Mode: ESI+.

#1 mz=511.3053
341.1763 5
217.1216 14 C14H17O2+
191.1039 3
185.0963 4 C13H13O+
177.0893 8 C11H13O2+
164.0765 4
163.0742 38 C10H11O2+
151.0741 4
138.0629 6
137.0592 100
131.0486 5 C9H7O+
ID: The ion is C31H43O6+. Retention 472 s.

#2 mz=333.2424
189.0896 4
178.0935 11
177.0902 99 C11H13O2+
175.0744 5
163.0723 5
162.0667 29
146.0674 10
145.0639 100 C10H9O+
143.0485 4
138.0620 4
137.0589 43
117.0693 25 C9H9+
115.0536 4
ID: 10-Gingerol, C21H34O4, [M+H-H2O]+, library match (level 2). SMILES CCCCCCCCCC(O)CC(=O)CCc1ccc(O)c(OC)c1 Branching and double-bond position are not determined by this spectrum. Retention 439 s.

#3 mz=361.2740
189.0905 4
178.0940 13
177.0905 100 C11H13O2+
175.0746 5 C11H11O2+
162.0661 20
146.0689 13
145.0640 98 C10H9O+
143.0452 5
137.0588 33
117.0690 32 C9H9+
115.0538 4
ID: The ion is C23H37O3+. Likely class: Phenols. Retention 482 s.

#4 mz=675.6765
577.5186 7
576.5056 10
575.5049 27
339.3446 29
338.3414 100 C22H44NO+
322.3178 4
321.3148 29 C22H41O+
303.3021 9 C22H39+
226.2193 4
212.1996 4 C13H26NO+
163.1479 4
149.1311 7 C11H17+
139.1088 6
135.1167 5 C10H15+
111.1162 4 C8H15+
109.1012 4 C8H13+
100.0762 4
97.0997 5 C7H13+
ID: The ion is C44H87N2O2+. Retention 585 s.

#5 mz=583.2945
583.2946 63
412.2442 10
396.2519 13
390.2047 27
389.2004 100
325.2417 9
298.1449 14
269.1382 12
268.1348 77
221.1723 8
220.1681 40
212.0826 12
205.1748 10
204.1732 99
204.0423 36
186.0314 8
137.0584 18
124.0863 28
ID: Unassigned. Retention 433 s.

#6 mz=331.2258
215.1061 6 C14H15O2+
178.0945 5
177.0897 84 C11H13O2+
163.0724 15
162.0666 24
146.0690 10
145.0637 100 C10H9O+
137.0595 22
131.0454 11
117.0675 27
81.0700 6 C6H9+
ID: The ion is C21H31O3+. Retention 417 s.

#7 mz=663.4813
178.0564 12
177.0537 100 C10H9O3+
145.0273 14 C9H5O2+
ID: The ion is C39H67O8+. Retention 620 s.

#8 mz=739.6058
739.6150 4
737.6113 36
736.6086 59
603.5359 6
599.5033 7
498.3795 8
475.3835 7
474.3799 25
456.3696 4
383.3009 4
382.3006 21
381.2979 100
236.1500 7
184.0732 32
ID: Unknown. Retention 549 s.

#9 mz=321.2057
177.0906 6 C11H13O2+
163.0746 25 C10H11O2+
145.0639 7 C10H9O+
138.0622 8
137.0589 100
131.0484 24 C9H7O+
122.0356 4
103.0538 5 C8H7+
ID: The ion is C19H29O4+. Retention 423 s.

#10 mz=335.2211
191.1053 7 C12H15O2+
178.0943 4
177.0901 39 C11H13O2+
152.0777 8
151.0746 100 C9H11O2+
147.0791 3
146.0714 11
136.0523 3
ID: The ion is C20H31O4+. Retention 451 s.

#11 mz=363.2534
191.1064 11 C12H15O2+
177.0898 42 C11H13O2+
152.0763 6
151.0743 100 C9H11O2+
146.0675 8
ID: The ion is C22H35O4+. Retention 490 s.

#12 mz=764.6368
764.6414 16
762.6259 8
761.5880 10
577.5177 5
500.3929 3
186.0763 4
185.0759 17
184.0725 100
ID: No confident match or formula. Retention 603 s.

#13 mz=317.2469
177.0900 8 C11H13O2+
163.0746 23 C10H11O2+
145.0641 8 C10H9O+
137.0589 100
131.0484 25 C9H7O+
122.0358 7
117.0694 4
103.0538 6 C8H7+
ID: The ion is C21H33O2+. Retention 424 s.
Chance of each structure: CCCCCCCCCC=CC(O)CCc1ccc(O)c(OC)c1 as [M+H-H2O]+ (in silico) (6%); 1-(4-hydroxy-3-methoxyphenyl)tetradecane-3,5-diol, CCCCCCCCCC(O)CC(O)CCc1ccc(O)c(OC)c1 as [M+H-2H2O]+ (5%); none of these (89%)

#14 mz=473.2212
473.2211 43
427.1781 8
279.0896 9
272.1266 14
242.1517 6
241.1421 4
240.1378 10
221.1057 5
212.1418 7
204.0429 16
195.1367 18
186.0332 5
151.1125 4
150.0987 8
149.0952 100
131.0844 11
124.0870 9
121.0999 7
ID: Not annotated. Retention 412 s.

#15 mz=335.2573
177.0906 15 C11H13O2+
173.0957 4
163.0748 31 C10H11O2+
145.0641 15 C10H9O+
138.0619 8
137.0586 100
131.0479 23 C9H7O+
122.0358 6
ID: The ion is C21H35O3+. Retention 431 s.

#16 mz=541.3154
371.1826 8 C22H27O5+
221.1187 5
217.1207 18 C14H17O2+
208.1041 4
207.1005 17 C12H15O3+
203.1065 5 C13H15O2+
194.0898 8
193.0846 71 C11H13O3+
185.0951 5 C13H13O+
177.0890 9 C11H13O2+
175.0747 4
168.0727 13
167.0694 100 C9H11O3+
163.0737 25 C10H11O2+
161.0577 5 C10H9O2+
138.0642 8
137.0585 82
131.0504 4
ID: The ion is C32H45O7+. Retention 466 s.

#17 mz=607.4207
178.0567 12
177.0536 100 C10H9O3+
145.0273 21 C9H5O2+
ID: The ion is C35H59O8+. Likely class: Cinnamic acids and derivatives. Retention 564 s.

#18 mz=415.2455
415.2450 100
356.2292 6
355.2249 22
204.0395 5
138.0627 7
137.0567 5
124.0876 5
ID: C23H36NaO5+; most likely C23H36O5 as [M+Na]+. No structure assigned. Retention 482 s.
Chance of each structure for C23H36O5 [M+Na]+: CCCCCCCCCC(CC(=O)CCc1ccc(O)c(OC)c1)OC(C)=O (11%); none of these (89%)

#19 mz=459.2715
459.2702 100 C25H40NaO6+ precursor
400.2580 5
399.2520 12
339.2303 5
318.2523 3
317.2479 7 C21H33O2+
177.0892 7
163.0734 18
159.0403 7 C8H8NaO2+
151.0737 4 C9H11O2+
145.0643 3
138.0610 10
137.0582 88
131.0471 6
ID: C25H40NaO6+; most likely C25H40O6 as [M+Na]+. No structure assigned. Retention 506 s.
Chance of each structure for C25H40O6 [M+Na]+: diacetoxy-10-gingerdiol, CCCCCCCCCC(CC(CCc1ccc(O)c(OC)c1)OC(C)=O)OC(C)=O (45%); CCCCCC(CCC)C(CC(CCc1ccc(O)c(OC)c1)OC(C)=O)OC(C)=O (in silico) (3%); none of these (52%)

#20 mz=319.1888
319.1925 29 C19H27O4+ precursor
301.1827 13
269.1559 10
203.0708 7 C12H11O3+
189.0918 5
178.0578 11
177.0549 100 C10H9O3+
175.0755 6 C11H11O2+
170.1279 5
169.1246 15
149.0585 7 C9H9O2+
145.0658 5
145.0273 47 C9H5O2+
143.0491 15 C10H7O+
137.0589 27
127.1114 6 C8H15O+
117.0314 10
109.1021 8
ID: C19H27O4+; most likely C19H26O4 as [M+H]+. No structure assigned. Retention 472 s.
Chance of each structure for C19H26O4 [M+H]+: CCCCCCCC(O)=CC(=O)C=Cc1ccc(O)c(OC)c1 (44%); none of these (56%)

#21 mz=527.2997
357.1728 5
306.1096 9
305.1061 58
241.1430 14 C13H21O4+
217.1212 14 C14H17O2+
194.0872 5
193.0848 19 C11H13O3+
182.0270 6
180.0715 7
179.0691 82 C10H11O3+
175.0735 6 C11H11O2+
167.0731 5
163.0757 27 C10H11O2+
161.0594 6 C10H9O2+
153.0545 100 C8H9O3+
147.0429 8 C9H7O2+
137.0586 81
131.0466 6
ID: The ion is C31H43O7+. Retention 442 s.

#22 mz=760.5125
758.5756 5
577.5139 3
576.5077 19
575.5038 44 C37H67O4+
350.2679 3
185.0757 5
184.0727 100
ID: Lipid: PS 34:2 (C40H74NO10P, [M+H]+). Retention 499 s.

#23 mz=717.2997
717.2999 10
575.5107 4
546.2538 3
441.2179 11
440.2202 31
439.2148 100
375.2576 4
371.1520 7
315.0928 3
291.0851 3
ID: Unknown. Retention 428 s.

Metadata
Source given for the study: food metagenome
Instrument: maXis
Study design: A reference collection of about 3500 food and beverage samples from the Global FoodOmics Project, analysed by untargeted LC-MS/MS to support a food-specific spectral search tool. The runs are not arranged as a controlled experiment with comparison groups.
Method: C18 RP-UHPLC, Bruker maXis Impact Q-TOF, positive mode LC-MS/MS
Material: food and beverage
Extract: ethanol
Title: Global Foodomics dataset 3500
